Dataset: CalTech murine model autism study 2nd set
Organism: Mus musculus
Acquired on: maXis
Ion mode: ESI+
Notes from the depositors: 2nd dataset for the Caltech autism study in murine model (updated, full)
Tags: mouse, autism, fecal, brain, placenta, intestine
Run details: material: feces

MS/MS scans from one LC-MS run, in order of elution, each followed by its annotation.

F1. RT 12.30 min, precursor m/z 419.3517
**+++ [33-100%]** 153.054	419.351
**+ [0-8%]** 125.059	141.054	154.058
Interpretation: Ion C27H47O3+, likely [M+H]+ of C27H46O3; structure open. Estimated probability 0.91.
Candidates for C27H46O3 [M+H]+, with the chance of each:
- 8% CCCCCCCCCCCCCCCCCCCCC1=CC(=O)C=C(OC)C1=O (in silico)
- 4% COc1c(O)cc(O)cc1CCC(C)CCCC(C)CCCC(C)CCC=C(C)C
- 88% none of these
Peaks:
- 419.351 = C27H47O3+ precursor
- 153.054 = C8H9O3+
- 141.054 = C7H9O3+
- 125.059 = C7H9O2+

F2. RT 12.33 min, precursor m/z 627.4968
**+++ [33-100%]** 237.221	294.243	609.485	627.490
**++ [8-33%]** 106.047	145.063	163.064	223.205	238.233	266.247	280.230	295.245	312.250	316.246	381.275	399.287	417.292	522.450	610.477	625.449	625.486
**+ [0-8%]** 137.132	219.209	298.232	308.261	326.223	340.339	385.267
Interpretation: Ion C35H67N2O7+, likely [M+H]+ of C35H66N2O7; structure open. Estimated probability 0.94.
Candidates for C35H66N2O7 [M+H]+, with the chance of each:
- 8% NAGlySer 14:0/16:0, CCCCCCCCCCCCCC(=O)OC(CCCCCCCC)CCCCCCC(=O)NCC(=O)NC(CO)C(=O)O
- 4% CCCCCCCCCCCCCC(=O)OC(CCCCCCCCCCCCC)CC(=O)NCC(=O)NC(CO)C(=O)O (in silico)
- 4% CC(C)CCCCCCCCCCC(=O)OC(CCCCCCCCCCC(C)C)CC(=O)NCC(=O)NC(CO)C(=O)O (in silico)
- 84% none of these
Peaks:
- 627.490 = C35H67N2O7+ precursor
- 609.485 = C35H65N2O6+
- 522.450 = C32H60NO4+
- 417.292 = C21H41N2O6+
- 399.287 = C21H39N2O5+
- 385.267 = C20H37N2O5+
- 381.275 = C21H37N2O4+
- 316.246 = C17H34NO4+
- 312.250 = C18H34NO3+
- 294.243 = C18H32NO2+
- 266.247 = C17H32NO+
- 237.221 = C16H29O+
- 223.205 = C15H27O+
- 219.209 = C16H27+
- 145.063 = C10H9O+
- 137.132 = C10H17+

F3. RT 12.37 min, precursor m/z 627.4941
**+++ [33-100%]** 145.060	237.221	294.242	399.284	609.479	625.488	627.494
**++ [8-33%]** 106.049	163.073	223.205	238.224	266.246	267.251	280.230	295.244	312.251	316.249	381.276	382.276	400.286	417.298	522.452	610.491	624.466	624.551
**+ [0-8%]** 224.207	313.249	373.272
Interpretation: Ion C35H67N2O7+, likely [M+H]+ of C35H66N2O7; structure open. Estimated probability 0.96.
Candidates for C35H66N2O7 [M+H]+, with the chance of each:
- 8% NAGlySer 14:0/16:0, CCCCCCCCCCCCCC(=O)OC(CCCCCCCC)CCCCCCC(=O)NCC(=O)NC(CO)C(=O)O
- 4% CCCCCCCCCCCCCC(=O)OC(CCCCCCCCCCCCC)CC(=O)NCC(=O)NC(CO)C(=O)O (in silico)
- 4% CC(C)CCCCCCCCCCC(=O)OC(CCCCCCCCCCC(C)C)CC(=O)NCC(=O)NC(CO)C(=O)O (in silico)
- 84% none of these
Peaks:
- 627.494 = C35H67N2O7+ precursor
- 610.491 = C35H66N2O6+•
- 609.479 = C35H65N2O6+
- 522.452 = C32H60NO4+
- 399.284 = C21H39N2O5+
- 382.276 = C18H40NO7+
- 316.249 = C17H34NO4+
- 313.249 = C17H33N2O3+
- 312.251 = C18H34NO3+
- 294.242 = C18H32NO2+
- 266.246 = C17H32NO+
- 237.221 = C16H29O+
- 223.205 = C15H27O+
- 145.060 = C5H9N2O3+
- 106.049 = C3H8NO3+

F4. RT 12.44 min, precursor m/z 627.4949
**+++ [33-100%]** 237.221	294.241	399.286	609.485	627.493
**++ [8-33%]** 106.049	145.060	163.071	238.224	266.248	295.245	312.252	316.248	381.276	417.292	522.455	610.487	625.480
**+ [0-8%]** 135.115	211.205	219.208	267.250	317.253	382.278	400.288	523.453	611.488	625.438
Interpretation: Ion formula C35H67N2O7+; adduct and structure open. Likely class: Carboxylic acids and derivatives. Estimated probability 1.00.
Peaks:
- 627.493 = C35H67N2O7+ precursor
- 610.487 = C35H66N2O6+•
- 609.485 = C35H65N2O6+
- 417.292 = C21H41N2O6+
- 399.286 = C21H39N2O5+
- 381.276 = C21H37N2O4+
- 316.248 = C17H34NO4+
- 312.252 = C18H34NO3+
- 294.241 = C18H32NO2+
- 266.248 = C17H32NO+
- 237.221 = C16H29O+
- 219.208 = C16H27+
- 211.205 = C14H27O+
- 163.071 = C5H11N2O4+
- 145.060 = C5H9N2O3+
- 106.049 = C3H8NO3+

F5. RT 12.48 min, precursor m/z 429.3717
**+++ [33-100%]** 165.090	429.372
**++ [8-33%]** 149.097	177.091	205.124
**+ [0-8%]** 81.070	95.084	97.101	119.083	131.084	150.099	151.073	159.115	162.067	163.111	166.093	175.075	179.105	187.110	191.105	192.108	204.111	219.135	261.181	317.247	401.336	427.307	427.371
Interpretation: Ion formula C29H49O2+; adduct and structure open. Estimated probability 0.98.
Candidates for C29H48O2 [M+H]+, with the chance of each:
- 26% Cc1c(C)c2c(c(C)c1O)CCC(C)(C=CCC(C)CCCC(C)CCCC(C)C)O2
- 74% none of these
Peaks:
- 429.372 = C29H49O2+ precursor
- 317.247 = C21H33O2+
- 191.105 = C12H15O2+
- 187.110 = C13H15O+
- 179.105 = C11H15O2+
- 177.091 = C11H13O2+
- 165.090 = C10H13O2+
- 163.111 = C11H15O+
- 159.115 = C12H15+
- 97.101 = C7H13+
- 95.084 = C7H11+
- 81.070 = C6H9+

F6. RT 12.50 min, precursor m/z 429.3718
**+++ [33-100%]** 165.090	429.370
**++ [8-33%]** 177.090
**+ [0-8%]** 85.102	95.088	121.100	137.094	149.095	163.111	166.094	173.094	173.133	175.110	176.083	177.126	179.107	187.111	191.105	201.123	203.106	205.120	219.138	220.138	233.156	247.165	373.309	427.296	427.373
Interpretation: Ion formula C29H49O2+; adduct and structure open. Estimated probability 0.98.
Candidates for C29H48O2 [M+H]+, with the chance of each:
- 26% Cc1c(C)c2c(c(C)c1O)CCC(C)(C=CCC(C)CCCC(C)CCCC(C)C)O2
- 74% none of these
Peaks:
- 429.370 = C29H49O2+ precursor
- 373.309 = C25H41O2+
- 219.138 = C14H19O2+
- 205.120 = C13H17O2+
- 203.106 = C13H15O2+
- 191.105 = C12H15O2+
- 177.126 = C12H17O+
- 177.090 = C11H13O2+
- 175.110 = C12H15O+
- 173.094 = C12H13O+
- 165.090 = C10H13O2+
- 163.111 = C11H15O+
- 149.095 = C10H13O+
- 137.094 = C9H13O+
- 121.100 = C9H13+

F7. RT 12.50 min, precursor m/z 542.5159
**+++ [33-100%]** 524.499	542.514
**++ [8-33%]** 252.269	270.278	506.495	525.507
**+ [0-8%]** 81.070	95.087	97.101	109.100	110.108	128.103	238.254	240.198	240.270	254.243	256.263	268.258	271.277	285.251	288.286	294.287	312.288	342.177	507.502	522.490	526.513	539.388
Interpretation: Ion C33H68NO4+, likely [M+H]+ of C33H67NO4; structure open. Estimated probability 0.95.
Peaks:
- 542.514 = C33H68NO4+ precursor
- 524.499 = C33H66NO3+
- 506.495 = C33H64NO2+
- 312.288 = C19H38NO2+
- 288.286 = C17H38NO2+
- 270.278 = C17H36NO+
- 256.263 = C16H34NO+
- 252.269 = C17H34N+
- 109.100 = C8H13+
- 97.101 = C7H13+
- 81.070 = C6H9+

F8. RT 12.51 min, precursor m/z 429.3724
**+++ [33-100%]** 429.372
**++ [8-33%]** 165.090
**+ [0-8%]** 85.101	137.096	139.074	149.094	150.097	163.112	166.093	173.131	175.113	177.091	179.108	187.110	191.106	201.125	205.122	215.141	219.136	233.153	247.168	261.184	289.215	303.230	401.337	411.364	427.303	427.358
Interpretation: Ion formula C29H49O2+; adduct and structure open. Estimated probability 0.98.
Candidates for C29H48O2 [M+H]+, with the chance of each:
- 26% Cc1c(C)c2c(c(C)c1O)CCC(C)(C=CCC(C)CCCC(C)CCCC(C)C)O2
- 74% none of these
Peaks:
- 429.372 = C29H49O2+ precursor
- 303.230 = C20H31O2+
- 233.153 = C15H21O2+
- 219.136 = C14H19O2+
- 205.122 = C13H17O2+
- 191.106 = C12H15O2+
- 177.091 = C11H13O2+
- 165.090 = C10H13O2+
- 163.112 = C11H15O+
- 137.096 = C9H13O+

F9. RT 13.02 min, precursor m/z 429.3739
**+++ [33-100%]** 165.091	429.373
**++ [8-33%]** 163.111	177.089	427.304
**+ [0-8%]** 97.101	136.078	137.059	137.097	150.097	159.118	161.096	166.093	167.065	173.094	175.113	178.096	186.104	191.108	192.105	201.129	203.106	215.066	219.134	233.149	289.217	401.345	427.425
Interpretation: Ion formula C29H49O2+; adduct and structure open. Estimated probability 0.96.
Peaks:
- 429.373 = C29H49O2+ precursor
- 289.217 = C19H29O2+
- 203.106 = C13H15O2+
- 177.089 = C11H13O2+
- 173.094 = C12H13O+
- 165.091 = C10H13O2+
- 163.111 = C11H15O+
- 161.096 = C11H13O+
- 137.059 = C8H9O2+
- 97.101 = C7H13+

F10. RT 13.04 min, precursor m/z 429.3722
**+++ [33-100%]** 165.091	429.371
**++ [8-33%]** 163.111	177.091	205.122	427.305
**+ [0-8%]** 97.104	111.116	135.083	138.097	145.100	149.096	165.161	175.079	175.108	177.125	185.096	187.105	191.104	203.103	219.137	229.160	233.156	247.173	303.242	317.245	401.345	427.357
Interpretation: Ion formula C29H49O2+; adduct and structure open. Estimated probability 0.99.
Peaks:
- 429.371 = C29H49O2+ precursor
- 219.137 = C14H19O2+
- 205.122 = C13H17O2+
- 191.104 = C12H15O2+
- 185.096 = C13H13O+
- 177.125 = C12H17O+
- 177.091 = C11H13O2+
- 165.091 = C10H13O2+
- 163.111 = C11H15O+
- 149.096 = C10H13O+
- 111.116 = C8H15+

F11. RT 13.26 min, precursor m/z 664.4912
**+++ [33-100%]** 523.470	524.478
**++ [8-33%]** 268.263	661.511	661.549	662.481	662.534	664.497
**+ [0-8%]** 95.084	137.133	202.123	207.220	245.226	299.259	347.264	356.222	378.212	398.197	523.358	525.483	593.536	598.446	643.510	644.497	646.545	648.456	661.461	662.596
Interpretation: Lipid: PE 30:0 (C35H70NO8P, [M+H]+).
Peaks:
- 648.456 = C34H67NO8P+
- 598.446 = C30H65NO8P+
- 523.470 = C33H63O4+
- 356.222 = C22H30NO3+
- 268.263 = C17H34NO+
- 202.123 = C13H16NO+
- 137.133 = C10H17+
- 95.084 = C7H11+

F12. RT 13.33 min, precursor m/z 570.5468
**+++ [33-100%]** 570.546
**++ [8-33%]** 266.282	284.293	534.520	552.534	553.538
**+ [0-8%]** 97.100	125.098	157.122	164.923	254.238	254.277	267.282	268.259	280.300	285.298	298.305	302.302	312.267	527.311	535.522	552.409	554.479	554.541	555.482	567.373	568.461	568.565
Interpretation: [M+H]+ of Cer 35:0;O3, C35H71NO4. Estimated probability 0.95.
Peaks:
- 570.546 = C35H72NO4+ precursor
- 552.534 = C35H70NO3+
- 534.520 = C35H68NO2+
- 302.302 = C18H40NO2+
- 284.293 = C18H38NO+
- 280.300 = C19H38N+
- 266.282 = C18H36N+
- 157.122 = C9H17O2+
- 97.100 = C7H13+

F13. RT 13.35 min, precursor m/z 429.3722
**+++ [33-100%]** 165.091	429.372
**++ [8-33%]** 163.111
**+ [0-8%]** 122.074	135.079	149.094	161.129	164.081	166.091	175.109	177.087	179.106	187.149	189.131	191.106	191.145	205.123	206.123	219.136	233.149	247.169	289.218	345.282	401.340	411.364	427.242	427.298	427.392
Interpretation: Ion formula C29H49O2+; adduct and structure open. Estimated probability 0.98.
Candidates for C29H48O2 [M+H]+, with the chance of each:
- 26% Cc1c(C)c2c(c(C)c1O)CCC(C)(C=CCC(C)CCCC(C)CCCC(C)C)O2
- 74% none of these
Peaks:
- 429.372 = C29H49O2+ precursor
- 219.136 = C14H19O2+
- 205.123 = C13H17O2+
- 191.106 = C12H15O2+
- 165.091 = C10H13O2+
- 163.111 = C11H15O+

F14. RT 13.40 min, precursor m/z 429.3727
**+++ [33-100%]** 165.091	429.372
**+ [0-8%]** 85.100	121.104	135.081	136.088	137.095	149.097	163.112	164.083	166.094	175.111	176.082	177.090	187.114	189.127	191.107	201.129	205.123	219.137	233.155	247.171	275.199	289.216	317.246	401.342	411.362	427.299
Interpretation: Ion formula C29H49O2+; adduct and structure open. Estimated probability 0.96.
Peaks:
- 429.372 = C29H49O2+ precursor
- 219.137 = C14H19O2+
- 205.123 = C13H17O2+
- 191.107 = C12H15O2+
- 177.090 = C11H13O2+
- 165.091 = C10H13O2+
- 164.083 = C10H12O2+•
- 163.112 = C11H15O+
- 149.097 = C10H13O+
- 137.095 = C9H13O+

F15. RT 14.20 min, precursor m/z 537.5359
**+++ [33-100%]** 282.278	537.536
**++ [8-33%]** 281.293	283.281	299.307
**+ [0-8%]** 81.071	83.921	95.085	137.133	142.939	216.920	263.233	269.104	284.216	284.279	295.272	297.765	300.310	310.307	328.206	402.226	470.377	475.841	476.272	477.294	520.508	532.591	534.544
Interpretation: Ion C34H69N2O2+, likely [M+H]+ of C34H68N2O2; structure open. Estimated probability 0.97.
Candidates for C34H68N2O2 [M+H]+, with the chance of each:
- 38% N-[2-(hexadecanoylamino)ethyl]hexadecanamide, CCCCCCCCCCCCCCCC(=O)NCCNC(=O)CCCCCCCCCCCCCCC
- 62% none of these
Peaks:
- 537.536 = C34H69N2O2+ precursor
- 282.278 = C18H36NO+
- 281.293 = C18H37N2+

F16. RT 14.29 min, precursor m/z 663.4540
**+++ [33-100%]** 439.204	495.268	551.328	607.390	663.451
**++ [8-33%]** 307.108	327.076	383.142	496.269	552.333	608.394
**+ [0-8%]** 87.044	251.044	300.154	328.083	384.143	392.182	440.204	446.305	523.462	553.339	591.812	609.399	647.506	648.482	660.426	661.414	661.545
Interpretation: [M+H]+, C42H63O4P, CC(C)(C)c1ccc(OP(=O)(Oc2ccc(C(C)(C)C)cc2C(C)(C)C)Oc2ccc(C(C)(C)C)cc2C(C)(C)C)c(C(C)(C)C)c1, Tris(2,4-di-tert-butylphenyl)phosphate [level 2].
Peaks:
- 663.451 = C42H64O4P+ precursor
- 607.390 = C38H56O4P+
- 553.339 = C34H50O4P+
- 551.328 = C34H48O4P+
- 439.204 = C26H32O4P+
- 327.076 = C18H16O4P+
